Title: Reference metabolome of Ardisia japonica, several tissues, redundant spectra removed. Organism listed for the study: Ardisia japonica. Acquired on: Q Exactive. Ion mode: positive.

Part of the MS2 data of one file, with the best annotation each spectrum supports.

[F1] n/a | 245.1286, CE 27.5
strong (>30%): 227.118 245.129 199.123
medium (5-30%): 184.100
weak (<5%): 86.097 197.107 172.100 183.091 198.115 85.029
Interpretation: C14H17N2O2+; most likely C14H16N2O2 as [M+H]+. No structure assigned. Confidence 0.70.
Peak assignments: 86.097 = C5H12N+ loss of C9H5NO2; 197.107 = C13H13N2+ loss of CH4O2; 199.123 = C13H15N2+ loss of CH2O2; 227.118 = C14H15N2O+ loss of H2O; 245.129 = C14H17N2O2+ precursor

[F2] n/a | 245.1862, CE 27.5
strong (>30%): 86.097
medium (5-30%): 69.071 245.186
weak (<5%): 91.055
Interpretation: No annotation.

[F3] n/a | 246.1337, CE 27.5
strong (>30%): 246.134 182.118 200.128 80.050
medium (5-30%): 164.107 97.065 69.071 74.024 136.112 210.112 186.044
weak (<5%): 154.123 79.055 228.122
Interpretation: C11H20NO5+; most likely C11H19NO5 as [M+H]+. No structure assigned. Confidence 0.96.
Possible structures for C11H19NO5 [M+H]+ (probability): 0.13 O=C(O)CCCCCC1NC(C(=O)O)CC1O (in silico); 0.87 not listed
Peak assignments: 69.071 = C5H9+ loss of C6H11NO5; 74.024 = C2H4NO2+ loss of C9H16O3; 79.055 = C6H7+ loss of C5H13NO5; 80.050 = C5H6N+ loss of C6H14O5; 97.065 = C6H9O+ loss of C5H11NO4; 136.112 = C9H14N+ loss of C2H6O5; 154.123 = C9H16NO+ loss of C2H4O4; 164.107 = C10H14NO+ loss of CH6O4; 182.118 = C10H16NO2+ loss of CH2O2 + H2O; 200.128 = C10H18NO3+ loss of CH2O2; 210.112 = C11H16NO3+ loss of 2 H2O; 228.122 = C11H18NO4+ loss of H2O; 246.134 = C11H20NO5+ precursor

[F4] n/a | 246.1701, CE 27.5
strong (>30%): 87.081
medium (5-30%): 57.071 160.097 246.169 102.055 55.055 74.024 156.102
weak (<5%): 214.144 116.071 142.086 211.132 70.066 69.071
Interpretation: Ion formula C12H24NO4+; adduct and structure open. Confidence 0.99.
Peak assignments: 55.055 = C4H7+ loss of C8H17NO4; 57.071 = C4H9+ loss of C8H15NO4; 74.024 = C2H4NO2+ loss of C10H20O2; 87.081 = C5H11O+ loss of C7H13NO3; 102.055 = C4H8NO2+ loss of C8H16O2; 116.071 = C5H10NO2+ loss of C7H14O2; 142.086 = C7H12NO2+ loss of C5H12O2; 156.102 = C8H14NO2+ loss of C4H10O2; 160.097 = C7H14NO3+ loss of C5H10O; 214.144 = C11H20NO3+ loss of CH4O; 246.169 = C12H24NO4+ precursor

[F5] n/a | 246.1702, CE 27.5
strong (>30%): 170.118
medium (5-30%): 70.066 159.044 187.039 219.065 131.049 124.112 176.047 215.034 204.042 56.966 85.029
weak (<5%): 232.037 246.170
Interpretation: Ion formula C12H24NO4+; adduct and structure open. Confidence 0.98.
Peak assignments: 70.066 = C4H8N+ loss of C8H16O4; 85.029 = C4H5O2+ loss of C8H19NO2; 124.112 = C8H14N+ loss of C4H10O4; 131.049 = C9H7O+ loss of C3H17NO3; 170.118 = C9H16NO2+ loss of C3H8O2; 246.170 = C12H24NO4+ precursor

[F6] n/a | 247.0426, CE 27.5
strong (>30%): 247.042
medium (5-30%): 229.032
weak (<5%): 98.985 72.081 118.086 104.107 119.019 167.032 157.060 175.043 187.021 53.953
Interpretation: C7H12NaO8+; most likely C7H12O8 as [M+Na]+. No structure assigned. Confidence 0.96.
Possible structures for C7H12O8 [M+Na]+ (probability): 0.08 2,3,4,5,6-pentahydroxy-7-oxoheptanoic acid, O=CC(O)C(O)C(O)C(O)C(O)C(=O)O; 0.07 2,3-dihydroxy-3-(3,4,5-trihydroxyoxolan-2-yl)propanoic acid, O=C(O)C(O)C(O)C1OC(O)C(O)C1O; 0.04 2,3,4,5-tetrahydroxyheptanedioic acid, O=C(O)CC(O)C(O)C(O)C(O)C(=O)O; 0.81 not listed
Peak assignments: 167.032 = C6H8NaO4+ loss of CH4O4; 229.032 = C7H10NaO7+ loss of H2O; 247.042 = C7H12NaO8+ precursor

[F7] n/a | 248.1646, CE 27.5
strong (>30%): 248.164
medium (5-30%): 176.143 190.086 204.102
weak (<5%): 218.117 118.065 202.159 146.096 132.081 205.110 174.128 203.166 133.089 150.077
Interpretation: C15H22NO2+; most likely C15H21NO2 as [M+H]+. No structure assigned. Confidence 0.94.
Peak assignments: 118.065 = C8H8N+ loss of C7H14O2; 132.081 = C9H10N+ loss of C6H12O2; 146.096 = C10H12N+ loss of C5H10O2; 174.128 = C12H16N+ loss of C3H6O2; 176.143 = C12H18N+ loss of C3H4O2; 190.086 = C11H12NO2+ loss of C4H10; 202.159 = C14H20N+ loss of CH2O2; 204.102 = C12H14NO2+ loss of C3H8; 205.110 = C12H15NO2+•; 218.117 = C13H16NO2+ loss of C2H6; 248.164 = C15H22NO2+ precursor

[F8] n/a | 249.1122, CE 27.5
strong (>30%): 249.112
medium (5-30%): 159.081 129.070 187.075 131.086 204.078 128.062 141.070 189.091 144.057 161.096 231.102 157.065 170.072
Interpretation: Ion formula C14H17O4+; adduct and structure open. Confidence 1.00.
Peak assignments: 128.062 = C10H8+•; 129.070 = C10H9+ loss of C4H8O4; 131.086 = C10H11+ loss of C4H6O4; 141.070 = C11H9+ loss of C3H8O4; 144.057 = C10H8O+•; 157.065 = C11H9O+ loss of C3H8O3; 159.081 = C11H11O+ loss of C3H6O3; 161.096 = C11H13O+ loss of C3H4O3; 170.072 = C12H10O+•; 187.075 = C12H11O2+ loss of C2H6O2; 189.091 = C12H13O2+ loss of C2H4O2; 204.078 = C12H12O3+•; 231.102 = C14H15O3+ loss of H2O; 249.112 = C14H17O4+ precursor

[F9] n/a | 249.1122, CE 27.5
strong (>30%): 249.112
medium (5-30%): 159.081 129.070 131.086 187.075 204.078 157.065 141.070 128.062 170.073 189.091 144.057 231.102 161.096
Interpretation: Ion formula C14H17O4+; adduct and structure open. Confidence 1.00.
Peak assignments: 128.062 = C10H8+•; 129.070 = C10H9+ loss of C4H8O4; 131.086 = C10H11+ loss of C4H6O4; 141.070 = C11H9+ loss of C3H8O4; 144.057 = C10H8O+•; 157.065 = C11H9O+ loss of C3H8O3; 159.081 = C11H11O+ loss of C3H6O3; 161.096 = C11H13O+ loss of C3H4O3; 170.073 = C12H10O+•; 187.075 = C12H11O2+ loss of C2H6O2; 189.091 = C12H13O2+ loss of C2H4O2; 204.078 = C12H12O3+•; 231.102 = C14H15O3+ loss of H2O; 249.112 = C14H17O4+ precursor

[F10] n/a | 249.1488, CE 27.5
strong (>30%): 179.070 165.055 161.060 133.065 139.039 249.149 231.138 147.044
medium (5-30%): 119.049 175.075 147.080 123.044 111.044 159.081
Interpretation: Ion formula C15H21O3+; adduct and structure open. Confidence 0.99.
Peak assignments: 111.044 = C6H7O2+ loss of C9H14O; 119.049 = C8H7O+ loss of C7H14O2; 123.044 = C7H7O2+ loss of C8H14O; 133.065 = C9H9O+ loss of C6H12O2; 139.039 = C7H7O3+ loss of C8H14; 147.044 = C9H7O2+ loss of C6H14O; 147.080 = C10H11O+ loss of C5H10O2; 159.081 = C11H11O+ loss of C4H10O2; 161.060 = C10H9O2+ loss of C5H12O; 165.055 = C9H9O3+ loss of C6H12; 175.075 = C11H11O2+ loss of C4H10O; 179.070 = C10H11O3+ loss of C5H10; 231.138 = C15H19O2+ loss of H2O; 249.149 = C15H21O3+ precursor

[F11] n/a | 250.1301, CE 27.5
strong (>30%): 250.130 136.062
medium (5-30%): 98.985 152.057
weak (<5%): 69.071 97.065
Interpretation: C11H16N5O2+; most likely C11H15N5O2 as [M+H]+. No structure assigned. Confidence 0.95.
Peak assignments: 136.062 = C5H6N5+ loss of C6H10O2; 152.057 = C5H6N5O+ loss of C6H10O; 250.130 = C11H16N5O2+ precursor

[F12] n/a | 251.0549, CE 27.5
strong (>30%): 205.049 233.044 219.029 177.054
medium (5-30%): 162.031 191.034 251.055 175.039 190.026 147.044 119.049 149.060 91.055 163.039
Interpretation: C12H11O6+; most likely C12H10O6 as [M+H]+. No structure assigned. Confidence 0.94.
Peak assignments: 91.055 = C7H7+ loss of C5H4O6; 119.049 = C8H7O+ loss of C4H4O5; 147.044 = C9H7O2+ loss of C3H4O4; 149.060 = C9H9O2+ loss of C3H2O4; 162.031 = C9H6O3+•; 163.039 = C9H7O3+ loss of C3H4O3; 175.039 = C10H7O3+ loss of C2H4O3; 177.054 = C10H9O3+ loss of C2H2O3; 190.026 = C10H6O4+•; 191.034 = C10H7O4+ loss of C2H4O2; 205.049 = C11H9O4+ loss of CH2O2; 219.029 = C11H7O5+ loss of CH4O; 233.044 = C12H9O5+ loss of H2O; 251.055 = C12H11O6+ precursor

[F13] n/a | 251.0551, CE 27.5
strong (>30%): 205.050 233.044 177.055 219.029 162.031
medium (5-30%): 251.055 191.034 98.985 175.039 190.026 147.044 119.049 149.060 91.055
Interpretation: C12H11O6+; most likely C12H10O6 as [M+H]+. No structure assigned. Confidence 0.93.
Peak assignments: 91.055 = C7H7+ loss of C5H4O6; 119.049 = C8H7O+ loss of C4H4O5; 147.044 = C9H7O2+ loss of C3H4O4; 149.060 = C9H9O2+ loss of C3H2O4; 162.031 = C9H6O3+•; 175.039 = C10H7O3+ loss of C2H4O3; 177.055 = C10H9O3+ loss of C2H2O3; 190.026 = C10H6O4+•; 191.034 = C10H7O4+ loss of C2H4O2; 205.050 = C11H9O4+ loss of CH2O2; 219.029 = C11H7O5+ loss of CH4O; 233.044 = C12H9O5+ loss of H2O; 251.055 = C12H11O6+ precursor

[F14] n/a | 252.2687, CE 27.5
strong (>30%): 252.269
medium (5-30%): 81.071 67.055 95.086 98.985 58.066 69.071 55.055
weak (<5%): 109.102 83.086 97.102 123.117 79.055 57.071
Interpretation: Ion formula C17H34N+; adduct and structure open. Confidence 1.00.
Possible structures for C17H33N [M+H]+ (probability): 0.10 N-ethylpentadeca-4,14-dien-1-amine, C=CCCCCCCCCC=CCCCNCC; 0.07 2-methyl-6-[(E)-undec-2-enyl]piperidine, CCCCCCCCC=CCC1CCCC(C)N1; 0.03 C=CCCCCCCCCC=CCCCN(C)C (in silico); 0.80 not listed
Peak assignments: 55.055 = C4H7+ loss of C13H27N; 57.071 = C4H9+ loss of C13H25N; 58.066 = C3H8N+ loss of C14H26; 67.055 = C5H7+ loss of C12H27N; 69.071 = C5H9+ loss of C12H25N; 79.055 = C6H7+ loss of C11H27N; 81.071 = C6H9+ loss of C11H25N; 83.086 = C6H11+ loss of C11H23N; 95.086 = C7H11+ loss of C10H23N; 97.102 = C7H13+ loss of C10H21N; 109.102 = C8H13+ loss of C9H21N; 123.117 = C9H15+ loss of C8H19N; 252.269 = C17H34N+ precursor

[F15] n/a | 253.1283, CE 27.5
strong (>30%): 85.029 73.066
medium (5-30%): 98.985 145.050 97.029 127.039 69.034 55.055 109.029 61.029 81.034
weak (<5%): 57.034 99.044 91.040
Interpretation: C10H21O7+; most likely C10H20O7 as [M+H]+. No structure assigned. Confidence 0.98.
Peak assignments: 55.055 = C4H7+ loss of C6H14O7; 57.034 = C3H5O+ loss of C7H16O6; 61.029 = C2H5O2+ loss of C8H16O5; 69.034 = C4H5O+ loss of C6H16O6; 73.066 = C4H9O+ loss of C6H12O6; 81.034 = C5H5O+ loss of C5H16O6; 85.029 = C4H5O2+ loss of C6H16O5; 91.040 = C3H7O3+ loss of C7H14O4; 97.029 = C5H5O2+ loss of C5H16O5; 99.044 = C5H7O2+ loss of C5H14O5; 109.029 = C6H5O2+ loss of C4H16O5; 127.039 = C6H7O3+ loss of C4H14O4

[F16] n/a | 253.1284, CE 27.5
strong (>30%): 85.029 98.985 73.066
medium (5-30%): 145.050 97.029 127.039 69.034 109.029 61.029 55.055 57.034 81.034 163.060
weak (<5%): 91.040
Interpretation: C10H21O7+; most likely C10H20O7 as [M+H]+. No structure assigned. Confidence 0.98.
Peak assignments: 55.055 = C4H7+ loss of C6H14O7; 57.034 = C3H5O+ loss of C7H16O6; 61.029 = C2H5O2+ loss of C8H16O5; 69.034 = C4H5O+ loss of C6H16O6; 73.066 = C4H9O+ loss of C6H12O6; 81.034 = C5H5O+ loss of C5H16O6; 85.029 = C4H5O2+ loss of C6H16O5; 91.040 = C3H7O3+ loss of C7H14O4; 97.029 = C5H5O2+ loss of C5H16O5; 109.029 = C6H5O2+ loss of C4H16O5; 127.039 = C6H7O3+ loss of C4H14O4; 163.060 = C6H11O5+ loss of C4H10O2

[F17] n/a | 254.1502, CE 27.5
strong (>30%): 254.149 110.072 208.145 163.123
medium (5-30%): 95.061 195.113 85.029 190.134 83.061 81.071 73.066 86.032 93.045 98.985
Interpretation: C12H20N3O3+; most likely C12H19N3O3 as [M+H]+. No structure assigned. Confidence 0.96.
Peak assignments: 73.066 = C4H9O+ loss of C8H11N3O2; 81.071 = C6H9+ loss of C6H11N3O3; 83.061 = C4H7N2+ loss of C8H13NO3; 85.029 = C4H5O2+ loss of C8H15N3O; 93.045 = C5H5N2+ loss of C7H15NO3; 95.061 = C5H7N2+ loss of C7H13NO3; 110.072 = C5H8N3+ loss of C7H12O3; 163.123 = C10H15N2+ loss of C2H5NO3; 190.134 = C11H16N3+ loss of CH2O2 + H2O; 195.113 = C10H15N2O2+ loss of C2H5NO; 208.145 = C11H18N3O+ loss of CH2O2; 254.149 = C12H20N3O3+ precursor

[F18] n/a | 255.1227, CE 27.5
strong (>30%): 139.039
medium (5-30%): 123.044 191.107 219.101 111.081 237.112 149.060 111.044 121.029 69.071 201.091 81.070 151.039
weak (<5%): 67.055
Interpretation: C13H19O5+; most likely C13H18O5 as [M+H]+. No structure assigned. Confidence 0.82.
Peak assignments: 67.055 = C5H7+ loss of C8H12O5; 69.071 = C5H9+ loss of C8H10O5; 81.070 = C6H9+ loss of C7H10O5; 111.044 = C6H7O2+ loss of C7H12O3; 111.081 = C7H11O+ loss of C6H8O4; 121.029 = C7H5O2+ loss of C6H14O3; 123.044 = C7H7O2+ loss of C6H12O3; 139.039 = C7H7O3+ loss of C6H12O2; 149.060 = C9H9O2+ loss of C4H10O3; 151.039 = C8H7O3+ loss of C5H12O2; 191.107 = C12H15O2+ loss of CH2O2 + H2O; 201.091 = C13H13O2+ loss of 3 H2O; 219.101 = C13H15O3+ loss of 2 H2O; 237.112 = C13H17O4+ loss of H2O

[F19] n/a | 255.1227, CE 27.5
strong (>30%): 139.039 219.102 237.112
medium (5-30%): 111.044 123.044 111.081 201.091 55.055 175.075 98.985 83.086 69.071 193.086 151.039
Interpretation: C13H19O5+; most likely C13H18O5 as [M+H]+. No structure assigned. Confidence 0.82.
Peak assignments: 55.055 = C4H7+; 69.071 = C5H9+ loss of C8H10O5; 83.086 = C6H11+ loss of C7H8O5; 111.044 = C6H7O2+ loss of C7H12O3; 111.081 = C7H11O+ loss of C6H8O4; 123.044 = C7H7O2+ loss of C6H12O3; 139.039 = C7H7O3+ loss of C6H12O2; 151.039 = C8H7O3+ loss of C5H12O2; 175.075 = C11H11O2+ loss of C2H8O3; 193.086 = C11H13O3+ loss of C2H6O2; 201.091 = C13H13O2+ loss of 3 H2O; 219.102 = C13H15O3+ loss of 2 H2O; 237.112 = C13H17O4+ loss of H2O

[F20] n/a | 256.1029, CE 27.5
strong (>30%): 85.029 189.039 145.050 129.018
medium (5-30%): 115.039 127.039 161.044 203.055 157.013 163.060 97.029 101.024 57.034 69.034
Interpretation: C8H18NO8+; most likely C8H14O8 as [M+NH4]+. No structure assigned. Confidence 0.93.
Peak assignments: 57.034 = C3H5O+ loss of C5H13NO7; 69.034 = C4H5O+ loss of C4H13NO7; 85.029 = C4H5O2+ loss of C4H13NO6; 97.029 = C5H5O2+ loss of C3H13NO6; 101.024 = C4H5O3+ loss of C4H13NO5; 115.039 = C5H7O3+ loss of C3H11NO5; 127.039 = C6H7O3+ loss of C2H11NO5; 129.018 = C5H5O4+ loss of C3H13NO4; 145.050 = C6H9O4+ loss of C2H9NO4; 157.013 = C6H5O5+ loss of C2H13NO3; 161.044 = C6H9O5+ loss of C2H9NO3; 163.060 = C6H11O5+ loss of C2H7NO3; 189.039 = C7H9O6+ loss of CH9NO2; 203.055 = C8H11O6+ loss of 2 H2O + NH3

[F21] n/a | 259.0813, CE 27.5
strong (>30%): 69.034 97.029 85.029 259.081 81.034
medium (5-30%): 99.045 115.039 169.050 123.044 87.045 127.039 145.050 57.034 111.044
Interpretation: Ion formula C11H15O7+; adduct and structure open. Confidence 1.00.
Peak assignments: 57.034 = C3H5O+; 69.034 = C4H5O+ loss of C7H10O6; 81.034 = C5H5O+ loss of C6H10O6; 85.029 = C4H5O2+ loss of C7H10O5; 87.045 = C4H7O2+ loss of C7H8O5; 97.029 = C5H5O2+ loss of C6H10O5; 99.045 = C5H7O2+ loss of C6H8O5; 111.044 = C6H7O2+ loss of C5H8O5; 115.039 = C5H7O3+ loss of C6H8O4; 123.044 = C7H7O2+ loss of C4H8O5; 127.039 = C6H7O3+ loss of C5H8O4; 145.050 = C6H9O4+ loss of C5H6O3; 169.050 = C8H9O4+ loss of C3H6O3; 259.081 = C11H15O7+ precursor

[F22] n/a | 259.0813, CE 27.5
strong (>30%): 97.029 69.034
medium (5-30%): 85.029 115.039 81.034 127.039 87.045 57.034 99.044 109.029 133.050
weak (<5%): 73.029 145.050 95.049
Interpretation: Ion formula C11H15O7+; adduct and structure open. Confidence 1.00.
Peak assignments: 57.034 = C3H5O+; 69.034 = C4H5O+ loss of C7H10O6; 73.029 = C3H5O2+ loss of C8H10O5; 81.034 = C5H5O+ loss of C6H10O6; 85.029 = C4H5O2+ loss of C7H10O5; 87.045 = C4H7O2+ loss of C7H8O5; 97.029 = C5H5O2+ loss of C6H10O5; 99.044 = C5H7O2+ loss of C6H8O5; 109.029 = C6H5O2+ loss of C5H10O5; 115.039 = C5H7O3+ loss of C6H8O4; 127.039 = C6H7O3+ loss of C5H8O4; 133.050 = C5H9O4+ loss of C6H6O3; 145.050 = C6H9O4+ loss of C5H6O3

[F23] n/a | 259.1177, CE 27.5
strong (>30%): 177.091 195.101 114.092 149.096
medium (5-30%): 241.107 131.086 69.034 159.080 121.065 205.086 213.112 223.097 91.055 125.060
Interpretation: C12H19O6+; most likely C12H18O6 as [M+H]+. No structure assigned. Confidence 0.96.
Peak assignments: 69.034 = C4H5O+ loss of C8H14O5; 91.055 = C7H7+ loss of C5H12O6; 121.065 = C8H9O+ loss of C4H10O5; 125.060 = C7H9O2+ loss of C5H10O4; 131.086 = C10H11+ loss of C2H8O6; 149.096 = C10H13O+ loss of C2H6O5; 159.080 = C11H11O+ loss of CH8O5; 177.091 = C11H13O2+ loss of CH6O4; 195.101 = C11H15O3+ loss of CH2O2 + H2O; 205.086 = C12H13O3+ loss of 3 H2O; 213.112 = C11H17O4+ loss of CH2O2; 223.097 = C12H15O4+ loss of 2 H2O; 241.107 = C12H17O5+ loss of H2O

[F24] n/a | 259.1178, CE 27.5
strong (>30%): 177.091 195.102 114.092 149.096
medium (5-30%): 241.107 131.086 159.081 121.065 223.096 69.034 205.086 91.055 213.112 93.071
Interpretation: C12H19O6+; most likely C12H18O6 as [M+H]+. No structure assigned. Confidence 0.96.
Peak assignments: 69.034 = C4H5O+ loss of C8H14O5; 91.055 = C7H7+ loss of C5H12O6; 93.071 = C7H9+ loss of C5H10O6; 121.065 = C8H9O+ loss of C4H10O5; 131.086 = C10H11+ loss of C2H8O6; 149.096 = C10H13O+ loss of C2H6O5; 159.081 = C11H11O+ loss of CH8O5; 177.091 = C11H13O2+ loss of CH6O4; 195.102 = C11H15O3+ loss of CH2O2 + H2O; 205.086 = C12H13O3+ loss of 3 H2O; 213.112 = C11H17O4+ loss of CH2O2; 223.096 = C12H15O4+ loss of 2 H2O; 241.107 = C12H17O5+ loss of H2O

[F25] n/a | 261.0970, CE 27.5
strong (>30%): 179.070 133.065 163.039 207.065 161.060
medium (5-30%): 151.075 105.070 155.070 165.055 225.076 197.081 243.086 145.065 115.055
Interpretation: Ion formula C11H17O7+; adduct and structure open. Confidence 1.00.
Peak assignments: 105.070 = C8H9+ loss of C3H8O7; 115.055 = C9H7+ loss of C2H10O7; 133.065 = C9H9O+ loss of C2H8O6; 145.065 = C10H9O+ loss of CH8O6; 151.075 = C9H11O2+ loss of C2H6O5; 155.070 = C8H11O3+ loss of C3H6O4; 161.060 = C10H9O2+ loss of CH8O5; 163.039 = C9H7O3+ loss of C2H10O4; 165.055 = C9H9O3+ loss of C2H8O4; 179.070 = C10H11O3+ loss of CH6O4; 197.081 = C10H13O4+ loss of CH2O2 + H2O; 207.065 = C11H11O4+ loss of 3 H2O; 225.076 = C11H13O5+ loss of 2 H2O; 243.086 = C11H15O6+ loss of H2O

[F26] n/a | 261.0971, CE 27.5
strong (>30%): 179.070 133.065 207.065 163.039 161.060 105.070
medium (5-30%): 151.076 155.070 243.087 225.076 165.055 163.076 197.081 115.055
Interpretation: Ion formula C11H17O7+; adduct and structure open. Confidence 1.00.
Peak assignments: 105.070 = C8H9+ loss of C3H8O7; 115.055 = C9H7+ loss of C2H10O7; 133.065 = C9H9O+ loss of C2H8O6; 151.076 = C9H11O2+ loss of C2H6O5; 155.070 = C8H11O3+ loss of C3H6O4; 161.060 = C10H9O2+ loss of CH8O5; 163.039 = C9H7O3+ loss of C2H10O4; 163.076 = C10H11O2+ loss of CH6O5; 165.055 = C9H9O3+ loss of C2H8O4; 179.070 = C10H11O3+ loss of CH6O4; 197.081 = C10H13O4+ loss of CH2O2 + H2O; 207.065 = C11H11O4+ loss of 3 H2O; 225.076 = C11H13O5+ loss of 2 H2O; 243.087 = C11H15O6+ loss of H2O

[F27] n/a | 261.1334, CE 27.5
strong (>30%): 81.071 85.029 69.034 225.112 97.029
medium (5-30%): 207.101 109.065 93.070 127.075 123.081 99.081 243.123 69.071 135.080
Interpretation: Ion formula C12H21O6+; adduct and structure open. Confidence 1.00.
Peak assignments: 69.034 = C4H5O+ loss of C8H16O5; 69.071 = C5H9+ loss of C7H12O6; 81.071 = C6H9+ loss of C6H12O6; 85.029 = C4H5O2+ loss of C8H16O4; 93.070 = C7H9+ loss of C5H12O6; 97.029 = C5H5O2+ loss of C7H16O4; 99.081 = C6H11O+ loss of C6H10O5; 109.065 = C7H9O+ loss of C5H12O5; 123.081 = C8H11O+ loss of C4H10O5; 127.075 = C7H11O2+ loss of C5H10O4; 135.080 = C9H11O+ loss of C3H10O5; 207.101 = C12H15O3+ loss of 3 H2O; 225.112 = C12H17O4+ loss of 2 H2O; 243.123 = C12H19O5+ loss of H2O

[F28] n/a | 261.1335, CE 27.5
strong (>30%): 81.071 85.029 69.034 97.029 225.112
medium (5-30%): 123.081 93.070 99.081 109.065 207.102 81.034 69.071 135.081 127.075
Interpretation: Ion formula C12H21O6+; adduct and structure open. Confidence 1.00.
Peak assignments: 69.034 = C4H5O+ loss of C8H16O5; 69.071 = C5H9+ loss of C7H12O6; 81.034 = C5H5O+ loss of C7H16O5; 81.071 = C6H9+ loss of C6H12O6; 85.029 = C4H5O2+ loss of C8H16O4; 93.070 = C7H9+ loss of C5H12O6; 97.029 = C5H5O2+ loss of C7H16O4; 99.081 = C6H11O+ loss of C6H10O5; 109.065 = C7H9O+ loss of C5H12O5; 123.081 = C8H11O+ loss of C4H10O5; 127.075 = C7H11O2+ loss of C5H10O4; 135.081 = C9H11O+ loss of C3H10O5; 207.102 = C12H15O3+ loss of 3 H2O; 225.112 = C12H17O4+ loss of 2 H2O

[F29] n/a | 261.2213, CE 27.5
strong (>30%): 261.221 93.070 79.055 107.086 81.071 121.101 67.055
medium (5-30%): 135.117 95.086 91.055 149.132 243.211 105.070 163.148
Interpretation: Ion formula C18H29O+; adduct and structure open. Confidence 1.00.
Peak assignments: 67.055 = C5H7+ loss of C13H22O; 79.055 = C6H7+ loss of C12H22O; 81.071 = C6H9+ loss of C12H20O; 91.055 = C7H7+ loss of C11H22O; 93.070 = C7H9+ loss of C11H20O; 95.086 = C7H11+ loss of C11H18O; 105.070 = C8H9+ loss of C10H20O; 107.086 = C8H11+ loss of C10H18O; 121.101 = C9H13+ loss of C9H16O; 135.117 = C10H15+ loss of C8H14O; 149.132 = C11H17+ loss of C7H12O; 163.148 = C12H19+ loss of C6H10O; 243.211 = C18H27+ loss of H2O; 261.221 = C18H29O+ precursor

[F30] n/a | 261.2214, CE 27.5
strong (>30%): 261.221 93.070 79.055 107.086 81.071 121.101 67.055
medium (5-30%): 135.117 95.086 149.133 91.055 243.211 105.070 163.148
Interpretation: Ion formula C18H29O+; adduct and structure open. Confidence 1.00.
Peak assignments: 67.055 = C5H7+ loss of C13H22O; 79.055 = C6H7+ loss of C12H22O; 81.071 = C6H9+ loss of C12H20O; 91.055 = C7H7+ loss of C11H22O; 93.070 = C7H9+ loss of C11H20O; 95.086 = C7H11+ loss of C11H18O; 105.070 = C8H9+ loss of C10H20O; 107.086 = C8H11+ loss of C10H18O; 121.101 = C9H13+ loss of C9H16O; 135.117 = C10H15+ loss of C8H14O; 149.133 = C11H17+ loss of C7H12O; 163.148 = C12H19+ loss of C6H10O; 243.211 = C18H27+ loss of H2O; 261.221 = C18H29O+ precursor

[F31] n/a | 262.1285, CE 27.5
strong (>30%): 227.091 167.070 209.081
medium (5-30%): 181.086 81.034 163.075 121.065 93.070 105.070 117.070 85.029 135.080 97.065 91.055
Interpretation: C11H20NO6+; most likely C11H16O6 as [M+NH4]+. No structure assigned. Confidence 0.99.
Peak assignments: 81.034 = C5H5O+ loss of C6H15NO5; 85.029 = C4H5O2+ loss of C7H15NO4; 91.055 = C7H7+ loss of C4H13NO6; 93.070 = C7H9+ loss of C4H11NO6; 97.065 = C6H9O+ loss of C5H11NO5; 105.070 = C8H9+ loss of C3H11NO6; 117.070 = C9H9+ loss of C2H11NO6; 121.065 = C8H9O+ loss of C3H11NO5; 135.080 = C9H11O+ loss of C2H9NO5; 163.075 = C10H11O2+ loss of CH9NO4; 167.070 = C9H11O3+ loss of C2H9NO3; 181.086 = C10H13O3+ loss of CH7NO3; 209.081 = C11H13O4+ loss of 2 H2O + NH3; 227.091 = C11H15O5+ loss of H2O + NH3

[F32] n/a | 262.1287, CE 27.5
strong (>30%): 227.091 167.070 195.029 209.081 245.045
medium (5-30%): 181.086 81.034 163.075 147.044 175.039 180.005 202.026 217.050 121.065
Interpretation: C11H20NO6+; most likely C11H16O6 as [M+NH4]+. No structure assigned. Confidence 0.94.
Peak assignments: 81.034 = C5H5O+ loss of C6H15NO5; 121.065 = C8H9O+ loss of C3H11NO5; 147.044 = C9H7O2+ loss of C2H13NO4; 163.075 = C10H11O2+ loss of CH9NO4; 167.070 = C9H11O3+ loss of C2H9NO3; 181.086 = C10H13O3+ loss of CH7NO3; 209.081 = C11H13O4+ loss of 2 H2O + NH3; 227.091 = C11H15O5+ loss of H2O + NH3

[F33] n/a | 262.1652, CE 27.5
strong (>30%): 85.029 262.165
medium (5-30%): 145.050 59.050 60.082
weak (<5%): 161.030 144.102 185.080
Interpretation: Lipid: CAR 5:0;O (C12H23NO5, [M+H]+).
Peak assignments: 59.050 = C3H7O+; 60.082 = C3H10N+; 85.029 = C4H5O2+ loss of C8H19NO3; 145.050 = C6H9O4+ loss of C6H15NO; 262.165 = C12H24NO5+ precursor
